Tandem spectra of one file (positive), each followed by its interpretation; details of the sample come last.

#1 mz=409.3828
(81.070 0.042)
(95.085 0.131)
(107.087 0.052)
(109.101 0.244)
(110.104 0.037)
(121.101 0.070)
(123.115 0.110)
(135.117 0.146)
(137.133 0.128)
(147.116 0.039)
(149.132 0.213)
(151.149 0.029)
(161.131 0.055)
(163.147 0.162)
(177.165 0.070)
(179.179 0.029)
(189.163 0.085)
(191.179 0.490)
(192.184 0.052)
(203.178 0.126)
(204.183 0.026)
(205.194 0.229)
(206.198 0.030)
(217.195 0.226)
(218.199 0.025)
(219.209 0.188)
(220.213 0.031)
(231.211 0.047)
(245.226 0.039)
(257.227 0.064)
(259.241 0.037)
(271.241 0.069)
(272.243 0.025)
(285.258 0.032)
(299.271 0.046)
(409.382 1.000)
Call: The ion is C30H49+. It comes off at 1096 s.
Peak assignments: 81.070 C6H9+ | 95.085 C7H11+ | 107.087 C8H11+ | 109.101 C8H13+ | 121.101 C9H13+ | 123.115 C9H15+ | 135.117 C10H15+ | 137.133 C10H17+ | 147.116 C11H15+ | 149.132 C11H17+ | 151.149 C11H19+ | 161.131 C12H17+ | 163.147 C12H19+ | 177.165 C13H21+ | 179.179 C13H23+ | 189.163 C14H21+ | 191.179 C14H23+ | 203.178 C15H23+ | 205.194 C15H25+ | 217.195 C16H25+ | 219.209 C16H27+ | 231.211 C17H27+ | 245.226 C18H29+ | 257.227 C19H29+ | 259.241 C19H31+ | 271.241 C20H31+ | 285.258 C21H33+ | 299.271 C22H35+ | 409.382 precursor

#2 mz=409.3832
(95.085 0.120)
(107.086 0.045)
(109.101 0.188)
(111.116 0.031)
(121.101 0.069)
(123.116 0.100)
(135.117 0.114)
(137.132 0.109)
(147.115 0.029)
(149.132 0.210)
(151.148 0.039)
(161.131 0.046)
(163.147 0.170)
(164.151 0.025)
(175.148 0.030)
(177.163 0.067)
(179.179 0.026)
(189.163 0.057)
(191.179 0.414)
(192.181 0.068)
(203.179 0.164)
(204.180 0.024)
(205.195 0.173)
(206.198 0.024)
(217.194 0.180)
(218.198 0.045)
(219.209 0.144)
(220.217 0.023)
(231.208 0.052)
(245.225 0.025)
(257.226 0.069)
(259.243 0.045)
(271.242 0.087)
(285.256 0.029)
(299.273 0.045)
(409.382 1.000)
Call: The ion is C30H49+. Possibly formed in the source. It comes off at 1097 s.
Peak assignments: 95.085 C7H11+ | 107.086 C8H11+ | 109.101 C8H13+ | 111.116 C8H15+ | 121.101 C9H13+ | 123.116 C9H15+ | 135.117 C10H15+ | 137.132 C10H17+ | 147.115 C11H15+ | 149.132 C11H17+ | 151.148 C11H19+ | 161.131 C12H17+ | 163.147 C12H19+ | 175.148 C13H19+ | 177.163 C13H21+ | 179.179 C13H23+ | 189.163 C14H21+ | 191.179 C14H23+ | 203.179 C15H23+ | 205.195 C15H25+ | 217.194 C16H25+ | 219.209 C16H27+ | 231.208 C17H27+ | 245.225 C18H29+ | 257.226 C19H29+ | 259.243 C19H31+ | 271.242 C20H31+ | 285.256 C21H33+ | 299.273 C22H35+ | 409.382 precursor

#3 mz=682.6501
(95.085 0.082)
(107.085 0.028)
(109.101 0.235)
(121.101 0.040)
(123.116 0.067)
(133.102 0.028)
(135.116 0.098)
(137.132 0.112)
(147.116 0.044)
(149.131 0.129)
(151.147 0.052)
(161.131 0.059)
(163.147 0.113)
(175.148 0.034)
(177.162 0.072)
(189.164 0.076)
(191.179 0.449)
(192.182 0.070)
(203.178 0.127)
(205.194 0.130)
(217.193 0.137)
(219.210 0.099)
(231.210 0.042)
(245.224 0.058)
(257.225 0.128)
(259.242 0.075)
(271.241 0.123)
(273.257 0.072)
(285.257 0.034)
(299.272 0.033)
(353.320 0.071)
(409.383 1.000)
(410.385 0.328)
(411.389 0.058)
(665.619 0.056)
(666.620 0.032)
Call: Ion C46H84NO2+, likely [M+NH4]+ of C46H80O2; structure open. It comes off at 1104 s.
Peak assignments: 95.085 C7H11+ | 109.101 C8H13+ | 121.101 C9H13+ | 123.116 C9H15+ | 135.116 C10H15+ | 137.132 C10H17+ | 147.116 C11H15+ | 149.131 C11H17+ | 151.147 C11H19+ | 161.131 C12H17+ | 163.147 C12H19+ | 177.162 C13H21+ | 189.164 C14H21+ | 191.179 C14H23+ | 203.178 C15H23+ | 205.194 C15H25+ | 217.193 C16H25+ | 219.210 C16H27+ | 231.210 C17H27+ | 245.224 C18H29+ | 257.225 C19H29+ | 259.242 C19H31+ | 271.241 C20H31+ | 273.257 C20H33+ | 353.320 C26H41+ | 409.383 C30H49+ | 665.619 C46H81O2+

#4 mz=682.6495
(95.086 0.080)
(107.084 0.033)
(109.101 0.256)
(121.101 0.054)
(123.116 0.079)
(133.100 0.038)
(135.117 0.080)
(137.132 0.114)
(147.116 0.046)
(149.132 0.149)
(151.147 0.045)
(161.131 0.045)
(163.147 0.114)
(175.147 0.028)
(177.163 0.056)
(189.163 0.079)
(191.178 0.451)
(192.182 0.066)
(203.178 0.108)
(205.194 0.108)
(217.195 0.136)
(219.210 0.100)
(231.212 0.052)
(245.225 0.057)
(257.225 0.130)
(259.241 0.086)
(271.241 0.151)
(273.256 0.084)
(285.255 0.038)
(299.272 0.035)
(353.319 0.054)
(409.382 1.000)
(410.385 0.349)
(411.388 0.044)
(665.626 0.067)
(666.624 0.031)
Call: Ion C46H84NO2+, likely [M+NH4]+ of C46H80O2; structure open. It comes off at 1107 s.
Peak assignments: 95.086 C7H11+ | 109.101 C8H13+ | 121.101 C9H13+ | 123.116 C9H15+ | 135.117 C10H15+ | 137.132 C10H17+ | 147.116 C11H15+ | 149.132 C11H17+ | 151.147 C11H19+ | 161.131 C12H17+ | 163.147 C12H19+ | 177.163 C13H21+ | 189.163 C14H21+ | 191.178 C14H23+ | 203.178 C15H23+ | 205.194 C15H25+ | 217.195 C16H25+ | 219.210 C16H27+ | 231.212 C17H27+ | 245.225 C18H29+ | 257.225 C19H29+ | 259.241 C19H31+ | 271.241 C20H31+ | 273.256 C20H33+ | 353.319 C26H41+ | 409.382 C30H49+ | 665.626 C46H81O2+

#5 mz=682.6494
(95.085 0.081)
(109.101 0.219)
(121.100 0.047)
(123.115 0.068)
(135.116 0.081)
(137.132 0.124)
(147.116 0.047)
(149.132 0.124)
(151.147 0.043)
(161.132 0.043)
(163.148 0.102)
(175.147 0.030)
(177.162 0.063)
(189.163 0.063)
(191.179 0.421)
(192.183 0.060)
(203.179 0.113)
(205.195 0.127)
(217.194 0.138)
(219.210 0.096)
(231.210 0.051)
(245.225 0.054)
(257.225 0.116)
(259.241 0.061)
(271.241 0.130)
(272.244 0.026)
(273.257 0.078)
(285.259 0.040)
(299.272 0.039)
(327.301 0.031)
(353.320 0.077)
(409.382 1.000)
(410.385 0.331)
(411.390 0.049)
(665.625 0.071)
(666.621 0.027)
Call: Ion C46H84NO2+, likely [M+NH4]+ of C46H80O2; structure open. It comes off at 1108 s.
Peak assignments: 95.085 C7H11+ | 109.101 C8H13+ | 121.100 C9H13+ | 123.115 C9H15+ | 135.116 C10H15+ | 137.132 C10H17+ | 147.116 C11H15+ | 149.132 C11H17+ | 151.147 C11H19+ | 161.132 C12H17+ | 163.148 C12H19+ | 177.162 C13H21+ | 189.163 C14H21+ | 191.179 C14H23+ | 203.179 C15H23+ | 205.195 C15H25+ | 217.194 C16H25+ | 219.210 C16H27+ | 231.210 C17H27+ | 245.225 C18H29+ | 257.225 C19H29+ | 259.241 C19H31+ | 271.241 C20H31+ | 273.257 C20H33+ | 353.320 C26H41+ | 409.382 C30H49+ | 665.625 C46H81O2+

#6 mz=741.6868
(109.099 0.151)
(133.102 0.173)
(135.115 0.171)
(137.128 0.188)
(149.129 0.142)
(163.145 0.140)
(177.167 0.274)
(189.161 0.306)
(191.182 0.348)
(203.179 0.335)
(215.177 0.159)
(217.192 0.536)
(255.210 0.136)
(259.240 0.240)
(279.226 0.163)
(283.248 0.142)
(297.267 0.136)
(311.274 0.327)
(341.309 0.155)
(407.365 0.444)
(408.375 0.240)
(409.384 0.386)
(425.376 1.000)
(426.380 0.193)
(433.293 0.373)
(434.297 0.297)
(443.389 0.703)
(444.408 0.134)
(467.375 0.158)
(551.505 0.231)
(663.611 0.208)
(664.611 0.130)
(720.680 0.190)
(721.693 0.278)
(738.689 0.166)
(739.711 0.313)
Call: Unknown. It comes off at 1110 s.

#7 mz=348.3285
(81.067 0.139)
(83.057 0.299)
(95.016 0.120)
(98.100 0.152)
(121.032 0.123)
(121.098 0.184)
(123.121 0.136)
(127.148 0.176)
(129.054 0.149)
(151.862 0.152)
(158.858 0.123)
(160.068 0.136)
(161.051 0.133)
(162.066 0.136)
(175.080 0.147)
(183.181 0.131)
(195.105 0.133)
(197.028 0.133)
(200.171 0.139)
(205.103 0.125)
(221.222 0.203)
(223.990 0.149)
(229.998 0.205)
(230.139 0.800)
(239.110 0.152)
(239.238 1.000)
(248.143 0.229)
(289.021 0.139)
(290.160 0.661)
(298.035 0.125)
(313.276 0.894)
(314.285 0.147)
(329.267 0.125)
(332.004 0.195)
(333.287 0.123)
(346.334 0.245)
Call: Unknown. It comes off at 1111 s.

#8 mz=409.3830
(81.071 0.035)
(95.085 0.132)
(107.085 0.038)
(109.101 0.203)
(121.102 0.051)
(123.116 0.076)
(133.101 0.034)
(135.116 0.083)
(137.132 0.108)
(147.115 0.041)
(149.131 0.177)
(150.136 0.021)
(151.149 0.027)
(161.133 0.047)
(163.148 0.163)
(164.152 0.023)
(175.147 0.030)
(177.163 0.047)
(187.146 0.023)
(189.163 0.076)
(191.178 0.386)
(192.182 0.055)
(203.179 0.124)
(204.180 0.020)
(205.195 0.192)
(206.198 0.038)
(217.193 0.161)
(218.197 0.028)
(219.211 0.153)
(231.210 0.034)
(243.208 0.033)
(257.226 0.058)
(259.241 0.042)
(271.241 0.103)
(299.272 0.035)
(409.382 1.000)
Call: The ion is C30H49+. It comes off at 1112 s.
Peak assignments: 81.071 C6H9+ | 95.085 C7H11+ | 107.085 C8H11+ | 109.101 C8H13+ | 121.102 C9H13+ | 123.116 C9H15+ | 133.101 C10H13+ | 135.116 C10H15+ | 137.132 C10H17+ | 147.115 C11H15+ | 149.131 C11H17+ | 151.149 C11H19+ | 161.133 C12H17+ | 163.148 C12H19+ | 175.147 C13H19+ | 177.163 C13H21+ | 187.146 C14H19+ | 189.163 C14H21+ | 191.178 C14H23+ | 203.179 C15H23+ | 205.195 C15H25+ | 217.193 C16H25+ | 219.211 C16H27+ | 231.210 C17H27+ | 243.208 C18H27+ | 257.226 C19H29+ | 259.241 C19H31+ | 271.241 C20H31+ | 299.272 C22H35+ | 409.382 precursor

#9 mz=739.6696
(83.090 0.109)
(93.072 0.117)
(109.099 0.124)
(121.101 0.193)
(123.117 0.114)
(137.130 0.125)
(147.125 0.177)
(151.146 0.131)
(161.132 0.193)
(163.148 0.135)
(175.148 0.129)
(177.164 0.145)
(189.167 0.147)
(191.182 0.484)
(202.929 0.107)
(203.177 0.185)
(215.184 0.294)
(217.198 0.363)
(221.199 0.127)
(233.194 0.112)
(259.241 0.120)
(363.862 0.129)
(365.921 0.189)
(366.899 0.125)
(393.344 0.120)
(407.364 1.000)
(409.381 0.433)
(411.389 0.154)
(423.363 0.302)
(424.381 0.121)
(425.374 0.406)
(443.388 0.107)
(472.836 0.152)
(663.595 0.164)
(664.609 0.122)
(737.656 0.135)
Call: The ion is C48H87N2O3+. This ion alone may not settle the call. It comes off at 1123 s.
Peak assignments: 121.101 C9H13+ | 123.117 C9H15+ | 137.130 C10H17+ | 151.146 C11H19+ | 161.132 C12H17+ | 163.148 C12H19+ | 175.148 C13H19+ | 177.164 C13H21+ | 221.199 C14H25N2+ | 259.241 C19H31+ | 393.344 C24H45N2O2+ | 411.389 C25H51N2O2+ | 423.363 C30H47O+ | 443.388 C30H51O2+ | 664.609 C45H78NO2+

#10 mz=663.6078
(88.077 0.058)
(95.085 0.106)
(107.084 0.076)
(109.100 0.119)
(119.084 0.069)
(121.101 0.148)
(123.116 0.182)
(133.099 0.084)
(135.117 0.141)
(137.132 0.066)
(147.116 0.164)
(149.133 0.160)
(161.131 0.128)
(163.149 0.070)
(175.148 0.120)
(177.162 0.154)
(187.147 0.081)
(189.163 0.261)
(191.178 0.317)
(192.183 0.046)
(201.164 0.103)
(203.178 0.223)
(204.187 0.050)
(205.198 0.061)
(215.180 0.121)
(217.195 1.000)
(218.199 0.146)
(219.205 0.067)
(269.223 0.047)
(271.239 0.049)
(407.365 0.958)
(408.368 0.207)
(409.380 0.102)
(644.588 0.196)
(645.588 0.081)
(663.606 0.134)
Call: The ion is C46H79O2+. It comes off at 1128 s.
Peak assignments: 95.085 C7H11+ | 107.084 C8H11+ | 109.100 C8H13+ | 119.084 C9H11+ | 121.101 C9H13+ | 123.116 C9H15+ | 133.099 C10H13+ | 135.117 C10H15+ | 137.132 C10H17+ | 147.116 C11H15+ | 149.133 C11H17+ | 161.131 C12H17+ | 163.149 C12H19+ | 175.148 C13H19+ | 177.162 C13H21+ | 187.147 C14H19+ | 189.163 C14H21+ | 191.178 C14H23+ | 201.164 C15H21+ | 203.178 C15H23+ | 215.180 C16H23+ | 217.195 C16H25+ | 269.223 C20H29+ | 271.239 C20H31+ | 407.365 C30H47+ | 409.380 C30H49+ | 645.588 C46H77O+ | 663.606 precursor

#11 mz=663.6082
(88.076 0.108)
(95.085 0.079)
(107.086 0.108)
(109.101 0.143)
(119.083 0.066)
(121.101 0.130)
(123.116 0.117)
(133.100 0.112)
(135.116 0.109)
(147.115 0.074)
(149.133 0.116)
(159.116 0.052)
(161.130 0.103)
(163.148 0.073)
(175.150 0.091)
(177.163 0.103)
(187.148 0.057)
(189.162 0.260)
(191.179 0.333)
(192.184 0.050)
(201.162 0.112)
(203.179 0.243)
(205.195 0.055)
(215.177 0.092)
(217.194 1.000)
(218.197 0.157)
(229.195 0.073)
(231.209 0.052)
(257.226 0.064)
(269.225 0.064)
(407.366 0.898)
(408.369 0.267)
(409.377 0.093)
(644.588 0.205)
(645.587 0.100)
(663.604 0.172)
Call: The ion is C46H79O2+. It comes off at 1129 s.
Peak assignments: 95.085 C7H11+ | 107.086 C8H11+ | 109.101 C8H13+ | 121.101 C9H13+ | 123.116 C9H15+ | 133.100 C10H13+ | 135.116 C10H15+ | 147.115 C11H15+ | 149.133 C11H17+ | 159.116 C12H15+ | 161.130 C12H17+ | 163.148 C12H19+ | 177.163 C13H21+ | 187.148 C14H19+ | 189.162 C14H21+ | 191.179 C14H23+ | 201.162 C15H21+ | 203.179 C15H23+ | 205.195 C15H25+ | 215.177 C16H23+ | 217.194 C16H25+ | 229.195 C17H25+ | 231.209 C17H27+ | 257.226 C19H29+ | 269.225 C20H29+ | 407.366 C30H47+ | 663.604 precursor

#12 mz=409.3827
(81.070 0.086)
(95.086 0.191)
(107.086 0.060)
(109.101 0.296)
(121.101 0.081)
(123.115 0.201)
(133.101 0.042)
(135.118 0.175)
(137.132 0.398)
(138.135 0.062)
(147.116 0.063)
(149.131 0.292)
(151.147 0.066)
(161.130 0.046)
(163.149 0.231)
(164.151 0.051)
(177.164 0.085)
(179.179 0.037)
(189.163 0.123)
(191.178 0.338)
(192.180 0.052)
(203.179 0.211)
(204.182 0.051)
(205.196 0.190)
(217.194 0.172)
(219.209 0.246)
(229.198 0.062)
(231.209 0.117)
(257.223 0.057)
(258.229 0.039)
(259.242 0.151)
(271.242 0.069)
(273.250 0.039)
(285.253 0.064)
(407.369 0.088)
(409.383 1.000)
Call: The ion is C30H49+. It comes off at 1145 s.
Peak assignments: 81.070 C6H9+ | 95.086 C7H11+ | 107.086 C8H11+ | 109.101 C8H13+ | 121.101 C9H13+ | 123.115 C9H15+ | 133.101 C10H13+ | 135.118 C10H15+ | 137.132 C10H17+ | 147.116 C11H15+ | 149.131 C11H17+ | 151.147 C11H19+ | 163.149 C12H19+ | 177.164 C13H21+ | 179.179 C13H23+ | 189.163 C14H21+ | 191.178 C14H23+ | 203.179 C15H23+ | 205.196 C15H25+ | 217.194 C16H25+ | 219.209 C16H27+ | 231.209 C17H27+ | 257.223 C19H29+ | 259.242 C19H31+ | 271.242 C20H31+ | 409.383 precursor
Structure candidates, most likely first: beta-amyrin, CC1(C)CCC2(C)CCC3(C)C(=CCC4C5(C)CCC(O)C(C)(C)C5CCC43C)C2C1 as [M+H-H2O]+ 7% | Dammarenediol II, CC(C)=CCCC(C)(O)C1CCC2(C)C1CCC1C3(C)CCC(O)C(C)(C)C3CCC12C as [M+H-2H2O]+ 6% | none of these 87%

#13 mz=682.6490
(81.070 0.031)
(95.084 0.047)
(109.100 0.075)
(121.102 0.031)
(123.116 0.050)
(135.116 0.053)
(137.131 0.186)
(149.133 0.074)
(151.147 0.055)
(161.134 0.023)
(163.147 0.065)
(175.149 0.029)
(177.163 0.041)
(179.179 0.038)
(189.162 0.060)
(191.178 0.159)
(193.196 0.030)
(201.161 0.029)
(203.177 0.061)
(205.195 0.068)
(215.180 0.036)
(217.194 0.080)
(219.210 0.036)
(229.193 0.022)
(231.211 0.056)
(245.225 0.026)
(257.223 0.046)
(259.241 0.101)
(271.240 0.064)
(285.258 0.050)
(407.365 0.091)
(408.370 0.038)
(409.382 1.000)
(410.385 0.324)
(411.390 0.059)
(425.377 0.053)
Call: Ion C46H84NO2+, likely [M+NH4]+ of C46H80O2; structure open. It comes off at 1147 s.
Peak assignments: 95.084 C7H11+ | 109.100 C8H13+ | 123.116 C9H15+ | 135.116 C10H15+ | 137.131 C10H17+ | 149.133 C11H17+ | 151.147 C11H19+ | 163.147 C12H19+ | 177.163 C13H21+ | 189.162 C14H21+ | 191.178 C14H23+ | 203.177 C15H23+ | 205.195 C15H25+ | 217.194 C16H25+ | 231.211 C17H27+ | 259.241 C19H31+ | 271.240 C20H31+ | 285.258 C21H33+ | 409.382 C30H49+ | 425.377 C30H49O+

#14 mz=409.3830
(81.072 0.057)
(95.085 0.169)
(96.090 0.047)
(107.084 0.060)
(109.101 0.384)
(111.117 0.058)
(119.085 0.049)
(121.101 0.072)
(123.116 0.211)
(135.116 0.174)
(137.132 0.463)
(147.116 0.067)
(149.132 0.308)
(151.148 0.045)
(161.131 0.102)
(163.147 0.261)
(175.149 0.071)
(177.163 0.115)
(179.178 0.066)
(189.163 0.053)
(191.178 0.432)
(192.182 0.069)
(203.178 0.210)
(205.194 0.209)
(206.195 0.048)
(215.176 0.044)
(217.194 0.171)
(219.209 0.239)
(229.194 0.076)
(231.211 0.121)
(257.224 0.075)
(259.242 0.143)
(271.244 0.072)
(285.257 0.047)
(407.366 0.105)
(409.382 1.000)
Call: The ion is C30H49+. It comes off at 1148 s.
Peak assignments: 95.085 C7H11+ | 107.084 C8H11+ | 109.101 C8H13+ | 111.117 C8H15+ | 119.085 C9H11+ | 121.101 C9H13+ | 123.116 C9H15+ | 135.116 C10H15+ | 137.132 C10H17+ | 147.116 C11H15+ | 149.132 C11H17+ | 151.148 C11H19+ | 161.131 C12H17+ | 163.147 C12H19+ | 175.149 C13H19+ | 177.163 C13H21+ | 179.178 C13H23+ | 189.163 C14H21+ | 191.178 C14H23+ | 203.178 C15H23+ | 205.194 C15H25+ | 217.194 C16H25+ | 219.209 C16H27+ | 229.194 C17H25+ | 231.211 C17H27+ | 257.224 C19H29+ | 259.242 C19H31+ | 271.244 C20H31+ | 285.257 C21H33+ | 409.382 precursor

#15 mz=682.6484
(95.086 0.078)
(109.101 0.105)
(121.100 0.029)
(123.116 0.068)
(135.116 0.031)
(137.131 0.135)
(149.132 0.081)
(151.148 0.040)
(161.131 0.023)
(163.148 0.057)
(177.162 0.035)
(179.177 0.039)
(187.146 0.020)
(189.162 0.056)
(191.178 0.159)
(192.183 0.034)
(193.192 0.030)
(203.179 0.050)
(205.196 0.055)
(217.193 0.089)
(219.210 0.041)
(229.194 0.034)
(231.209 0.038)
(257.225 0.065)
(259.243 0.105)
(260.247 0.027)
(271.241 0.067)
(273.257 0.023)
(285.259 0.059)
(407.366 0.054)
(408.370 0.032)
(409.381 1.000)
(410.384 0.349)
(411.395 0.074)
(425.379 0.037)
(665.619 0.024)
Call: Ion C46H84NO2+, likely [M+NH4]+ of C46H80O2; structure open. It comes off at 1149 s.
Peak assignments: 95.086 C7H11+ | 109.101 C8H13+ | 123.116 C9H15+ | 137.131 C10H17+ | 149.132 C11H17+ | 151.148 C11H19+ | 163.148 C12H19+ | 189.162 C14H21+ | 191.178 C14H23+ | 203.179 C15H23+ | 205.196 C15H25+ | 217.193 C16H25+ | 219.210 C16H27+ | 257.225 C19H29+ | 259.243 C19H31+ | 271.241 C20H31+ | 285.259 C21H33+ | 409.381 C30H49+ | 411.395 C30H51+

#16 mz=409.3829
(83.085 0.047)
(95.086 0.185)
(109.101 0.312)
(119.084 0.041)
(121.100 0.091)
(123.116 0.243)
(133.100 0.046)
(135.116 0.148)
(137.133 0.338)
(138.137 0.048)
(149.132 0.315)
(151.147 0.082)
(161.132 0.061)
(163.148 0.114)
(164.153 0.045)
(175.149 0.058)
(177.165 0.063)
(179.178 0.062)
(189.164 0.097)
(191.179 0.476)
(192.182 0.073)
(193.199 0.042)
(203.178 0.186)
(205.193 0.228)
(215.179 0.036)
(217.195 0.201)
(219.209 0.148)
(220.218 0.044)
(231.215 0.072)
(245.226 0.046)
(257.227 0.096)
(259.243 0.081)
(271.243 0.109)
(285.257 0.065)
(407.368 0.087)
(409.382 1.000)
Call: The ion is C30H49+. It comes off at 1149 s.
Peak assignments: 83.085 C6H11+ | 95.086 C7H11+ | 109.101 C8H13+ | 119.084 C9H11+ | 121.100 C9H13+ | 123.116 C9H15+ | 133.100 C10H13+ | 135.116 C10H15+ | 137.133 C10H17+ | 149.132 C11H17+ | 151.147 C11H19+ | 161.132 C12H17+ | 163.148 C12H19+ | 175.149 C13H19+ | 177.165 C13H21+ | 179.178 C13H23+ | 189.164 C14H21+ | 191.179 C14H23+ | 203.178 C15H23+ | 205.193 C15H25+ | 215.179 C16H23+ | 217.195 C16H25+ | 219.209 C16H27+ | 245.226 C18H29+ | 257.227 C19H29+ | 259.243 C19H31+ | 271.243 C20H31+ | 285.257 C21H33+ | 409.382 precursor

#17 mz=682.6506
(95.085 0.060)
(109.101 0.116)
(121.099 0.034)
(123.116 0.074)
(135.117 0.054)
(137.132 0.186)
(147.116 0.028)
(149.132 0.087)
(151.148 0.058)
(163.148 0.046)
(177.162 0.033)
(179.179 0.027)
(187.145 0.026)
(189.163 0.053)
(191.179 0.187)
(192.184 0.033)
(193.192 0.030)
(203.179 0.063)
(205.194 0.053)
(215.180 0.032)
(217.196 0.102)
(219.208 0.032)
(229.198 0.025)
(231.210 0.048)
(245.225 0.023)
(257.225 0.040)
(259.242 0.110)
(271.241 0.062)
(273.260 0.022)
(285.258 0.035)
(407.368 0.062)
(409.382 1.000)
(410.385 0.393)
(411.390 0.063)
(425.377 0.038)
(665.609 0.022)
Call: Ion C46H84NO2+, likely [M+NH4]+ of C46H80O2; structure open. It comes off at 1150 s.
Peak assignments: 95.085 C7H11+ | 109.101 C8H13+ | 123.116 C9H15+ | 135.117 C10H15+ | 137.132 C10H17+ | 149.132 C11H17+ | 151.148 C11H19+ | 163.148 C12H19+ | 189.163 C14H21+ | 191.179 C14H23+ | 203.179 C15H23+ | 205.194 C15H25+ | 217.196 C16H25+ | 231.210 C17H27+ | 257.225 C19H29+ | 259.242 C19H31+ | 271.241 C20H31+ | 409.382 C30H49+

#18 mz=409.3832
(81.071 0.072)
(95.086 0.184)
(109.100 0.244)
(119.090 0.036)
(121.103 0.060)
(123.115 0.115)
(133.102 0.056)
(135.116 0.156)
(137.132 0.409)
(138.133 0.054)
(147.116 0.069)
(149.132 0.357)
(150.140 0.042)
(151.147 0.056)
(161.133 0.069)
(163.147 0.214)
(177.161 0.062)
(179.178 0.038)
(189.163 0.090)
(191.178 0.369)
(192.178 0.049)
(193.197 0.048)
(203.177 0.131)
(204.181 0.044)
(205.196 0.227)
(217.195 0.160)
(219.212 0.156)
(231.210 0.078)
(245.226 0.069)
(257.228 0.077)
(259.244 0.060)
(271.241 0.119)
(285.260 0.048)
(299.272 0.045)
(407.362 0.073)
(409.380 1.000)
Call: The ion is C30H49+. It comes off at 1150 s.
Peak assignments: 81.071 C6H9+ | 95.086 C7H11+ | 109.100 C8H13+ | 123.115 C9H15+ | 133.102 C10H13+ | 135.116 C10H15+ | 137.132 C10H17+ | 147.116 C11H15+ | 149.132 C11H17+ | 151.147 C11H19+ | 161.133 C12H17+ | 163.147 C12H19+ | 179.178 C13H23+ | 189.163 C14H21+ | 191.178 C14H23+ | 203.177 C15H23+ | 205.196 C15H25+ | 217.195 C16H25+ | 219.212 C16H27+ | 231.210 C17H27+ | 245.226 C18H29+ | 257.228 C19H29+ | 259.244 C19H31+ | 271.241 C20H31+ | 285.260 C21H33+ | 299.272 C22H35+ | 409.380 precursor

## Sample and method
Source given for the study: eudicotyledons
Instrument: Maxis II q-TOF
Preparation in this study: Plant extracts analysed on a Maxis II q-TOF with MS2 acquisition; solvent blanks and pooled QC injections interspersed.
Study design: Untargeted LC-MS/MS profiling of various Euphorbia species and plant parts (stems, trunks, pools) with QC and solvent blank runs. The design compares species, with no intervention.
Sample metadata: material: trunk
Dataset: Various plant parts
